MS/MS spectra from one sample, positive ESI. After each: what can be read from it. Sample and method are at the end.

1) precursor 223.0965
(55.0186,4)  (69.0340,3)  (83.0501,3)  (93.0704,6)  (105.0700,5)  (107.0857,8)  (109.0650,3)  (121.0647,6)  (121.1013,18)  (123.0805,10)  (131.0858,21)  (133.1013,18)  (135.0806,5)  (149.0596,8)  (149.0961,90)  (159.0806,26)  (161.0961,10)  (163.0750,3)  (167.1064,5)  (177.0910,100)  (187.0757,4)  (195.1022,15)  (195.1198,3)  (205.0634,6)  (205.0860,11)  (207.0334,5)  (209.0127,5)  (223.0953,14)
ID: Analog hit: Cantharidin | CC12C(=O)OC(=O)C1(C)C1CCC2O1 | [M+H]+ | delta +26.0157 | +C2H2. (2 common, 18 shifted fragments) So [M+H]+ of C12H14O4. Treat the relationship as a lead only. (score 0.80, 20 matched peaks). Observed at 156 s.

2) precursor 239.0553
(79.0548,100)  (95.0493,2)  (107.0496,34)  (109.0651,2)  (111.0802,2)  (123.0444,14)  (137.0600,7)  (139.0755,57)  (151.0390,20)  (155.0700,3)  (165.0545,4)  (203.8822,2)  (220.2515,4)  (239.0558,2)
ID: Fragment formulas: 139.0755 C8H11O2+, 107.0496 C7H7O+, 79.0548 C6H7+. The ion is C11H11O6+. Estimated probability 0.99. Observed at 19 s.

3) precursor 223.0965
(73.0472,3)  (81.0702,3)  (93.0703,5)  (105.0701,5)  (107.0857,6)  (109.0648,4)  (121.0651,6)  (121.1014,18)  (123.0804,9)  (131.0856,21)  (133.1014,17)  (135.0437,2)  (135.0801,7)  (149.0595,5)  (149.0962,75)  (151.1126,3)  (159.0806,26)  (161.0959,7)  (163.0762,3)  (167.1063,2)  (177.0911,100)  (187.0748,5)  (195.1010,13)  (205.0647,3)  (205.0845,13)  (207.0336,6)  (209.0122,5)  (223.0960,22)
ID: Peaks explained: 177.0911 C11H13O2+, 159.0806 C11H11O+, 149.0962 C10H13O+, 133.1014 C10H13+, 131.0856 C10H11+, 121.1014 C9H13+. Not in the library, but it fragments like Cantharidin (CC12C(=O)OC(=O)C1(C)C1CCC2O1) offset by +26.0157 = +C2H2. 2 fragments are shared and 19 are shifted. Likely C12H14O4, observed as [M+H]+. The scaffold is a hypothesis. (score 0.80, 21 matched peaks). Observed at 116 s.

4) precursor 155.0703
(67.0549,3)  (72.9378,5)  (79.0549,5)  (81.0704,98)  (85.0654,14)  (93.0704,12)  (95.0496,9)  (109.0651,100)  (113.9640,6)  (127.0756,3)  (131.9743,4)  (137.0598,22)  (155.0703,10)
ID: The ion is C8H11O3+. Estimated probability 0.99. Observed at 24 s.

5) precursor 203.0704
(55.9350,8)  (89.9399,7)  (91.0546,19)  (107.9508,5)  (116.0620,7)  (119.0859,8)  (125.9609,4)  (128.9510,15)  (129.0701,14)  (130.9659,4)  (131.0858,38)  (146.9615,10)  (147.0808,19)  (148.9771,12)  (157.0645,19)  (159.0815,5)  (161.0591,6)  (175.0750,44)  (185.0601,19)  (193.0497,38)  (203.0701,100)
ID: The ion is C12H11O3+. Estimated probability 1.00. Observed at 20 s.

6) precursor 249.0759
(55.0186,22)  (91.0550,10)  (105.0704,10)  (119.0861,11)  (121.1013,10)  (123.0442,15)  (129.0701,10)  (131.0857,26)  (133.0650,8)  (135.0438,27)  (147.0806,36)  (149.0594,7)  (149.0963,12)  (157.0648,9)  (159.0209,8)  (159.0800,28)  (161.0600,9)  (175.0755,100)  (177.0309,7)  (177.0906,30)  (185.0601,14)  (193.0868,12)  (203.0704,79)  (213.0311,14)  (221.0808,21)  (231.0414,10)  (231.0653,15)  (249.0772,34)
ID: Main product ions: 203.0704 C12H11O3+, 177.0906 C11H13O2+, 175.0755 C11H11O2+, 147.0806 C10H11O+. The ion is C13H13O5+. Estimated probability 1.00. Observed at 19 s.

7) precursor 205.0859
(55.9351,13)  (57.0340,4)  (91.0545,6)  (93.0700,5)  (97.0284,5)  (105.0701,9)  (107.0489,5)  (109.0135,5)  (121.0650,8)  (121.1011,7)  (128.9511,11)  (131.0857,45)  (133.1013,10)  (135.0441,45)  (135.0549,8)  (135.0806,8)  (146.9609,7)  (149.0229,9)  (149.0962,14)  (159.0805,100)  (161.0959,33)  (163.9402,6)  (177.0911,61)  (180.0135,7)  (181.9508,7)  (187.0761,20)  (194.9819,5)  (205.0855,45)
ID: The ion is C12H13O3+. Estimated probability 1.00. Observed at 110 s.

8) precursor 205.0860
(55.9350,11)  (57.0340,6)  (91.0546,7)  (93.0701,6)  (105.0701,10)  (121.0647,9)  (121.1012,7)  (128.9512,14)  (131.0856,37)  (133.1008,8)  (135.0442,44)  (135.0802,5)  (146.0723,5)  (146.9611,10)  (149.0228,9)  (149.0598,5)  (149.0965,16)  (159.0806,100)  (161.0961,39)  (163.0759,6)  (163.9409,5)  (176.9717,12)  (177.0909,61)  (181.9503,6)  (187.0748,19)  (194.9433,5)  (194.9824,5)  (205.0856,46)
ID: The ion is C12H13O3+. Estimated probability 1.00. Observed at 28 s.

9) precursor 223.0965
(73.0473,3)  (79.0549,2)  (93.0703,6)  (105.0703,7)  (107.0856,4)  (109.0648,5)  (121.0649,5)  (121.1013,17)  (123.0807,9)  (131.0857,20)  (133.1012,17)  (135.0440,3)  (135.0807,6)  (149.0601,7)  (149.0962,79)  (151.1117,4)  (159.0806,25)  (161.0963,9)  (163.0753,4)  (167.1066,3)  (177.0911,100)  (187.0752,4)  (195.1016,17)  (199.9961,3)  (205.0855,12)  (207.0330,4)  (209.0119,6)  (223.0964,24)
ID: C12H15O4+; most likely C12H14O4 as [M+H]+. No structure assigned. Estimated probability 0.85. Observed at 37 s.

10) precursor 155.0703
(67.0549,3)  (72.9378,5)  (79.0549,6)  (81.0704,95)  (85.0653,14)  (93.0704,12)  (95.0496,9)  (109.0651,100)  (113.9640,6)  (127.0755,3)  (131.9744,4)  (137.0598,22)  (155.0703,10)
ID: Main product ions: 137.0598 C8H9O2+, 109.0651 C7H9O+, 81.0704 C6H9+. The ion is C8H11O3+. Estimated probability 0.99. Observed at 62 s.

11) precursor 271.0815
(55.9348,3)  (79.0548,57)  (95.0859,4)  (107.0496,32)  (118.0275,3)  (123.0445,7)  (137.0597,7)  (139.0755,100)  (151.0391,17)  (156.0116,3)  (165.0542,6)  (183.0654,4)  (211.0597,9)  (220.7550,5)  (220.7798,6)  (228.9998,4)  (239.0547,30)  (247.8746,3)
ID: Main product ions: 239.0547 C11H11O6+, 139.0755 C8H11O2+, 107.0496 C7H7O+, 79.0548 C6H7+. C12H15O7+; most likely C12H14O7 as [M+H]+. No structure assigned. Class: Carboxylic acids and derivatives. Estimated probability 0.95. Observed at 19 s.

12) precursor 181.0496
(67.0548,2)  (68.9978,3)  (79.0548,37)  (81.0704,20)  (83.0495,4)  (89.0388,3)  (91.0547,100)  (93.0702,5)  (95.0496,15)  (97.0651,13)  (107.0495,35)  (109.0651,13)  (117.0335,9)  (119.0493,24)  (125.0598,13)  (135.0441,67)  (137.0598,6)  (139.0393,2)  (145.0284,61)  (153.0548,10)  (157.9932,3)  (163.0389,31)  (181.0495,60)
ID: Assigned ions: 135.0441 C8H7O2+, 91.0547 C7H7+. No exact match. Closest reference: Cantharidin, CC12C(=O)OC(=O)C1(C)C1CCC2O1 ([M+H]+ 197.0808), shifted by -16.0313 (-CH4). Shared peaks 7, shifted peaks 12. Formula C9H8O4, [M+H]+. The link is tentative. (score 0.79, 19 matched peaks). Observed at 26 s.

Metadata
MS platform: Q Exactive
Method: LC-MS/MS positive mode, Q Exactive
Run type: blank
Title: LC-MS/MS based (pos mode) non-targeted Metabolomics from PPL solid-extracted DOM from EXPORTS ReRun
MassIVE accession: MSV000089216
